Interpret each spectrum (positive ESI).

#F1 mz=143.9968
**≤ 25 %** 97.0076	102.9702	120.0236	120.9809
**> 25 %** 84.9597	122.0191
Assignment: Unknown. Elutes at 2.0 min.

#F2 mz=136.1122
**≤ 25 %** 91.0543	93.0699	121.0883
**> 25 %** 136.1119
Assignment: Composition C9H14N+; not identified further. Elutes at 2.4 min.
Annotated peaks: 91.0543 C7H7+ (loss of C2H7N) | 93.0699 C7H9+ (loss of C2H5N) | 121.0883 C8H11N+• | 136.1119 C9H14N+ (precursor)

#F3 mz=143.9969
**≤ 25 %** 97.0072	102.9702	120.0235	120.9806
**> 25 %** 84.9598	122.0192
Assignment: No annotation. Elutes at 2.4 min.

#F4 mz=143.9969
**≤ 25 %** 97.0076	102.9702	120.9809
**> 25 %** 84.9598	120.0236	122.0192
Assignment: Not annotated. Elutes at 2.6 min.

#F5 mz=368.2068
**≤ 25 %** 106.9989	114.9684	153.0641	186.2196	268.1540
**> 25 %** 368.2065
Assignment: Unassigned. Elutes at 2.1 min.

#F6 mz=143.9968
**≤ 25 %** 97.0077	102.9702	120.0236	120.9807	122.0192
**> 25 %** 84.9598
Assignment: Unknown. Elutes at 1.9 min.

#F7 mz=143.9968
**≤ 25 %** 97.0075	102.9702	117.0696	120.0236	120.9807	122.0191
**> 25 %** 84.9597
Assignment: Not annotated. Elutes at 1.7 min.

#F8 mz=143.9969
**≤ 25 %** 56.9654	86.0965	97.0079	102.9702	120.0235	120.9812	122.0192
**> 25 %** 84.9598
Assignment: Unassigned. Elutes at 2.2 min.

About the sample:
Organism: Rattus
MS platform: Q Exactive
Preparation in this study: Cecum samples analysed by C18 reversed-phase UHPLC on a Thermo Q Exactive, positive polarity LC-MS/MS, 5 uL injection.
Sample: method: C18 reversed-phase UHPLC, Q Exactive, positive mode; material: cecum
Data set: SEED - Rat Cecum
Keywords: SEED, CMI, rat, cecum
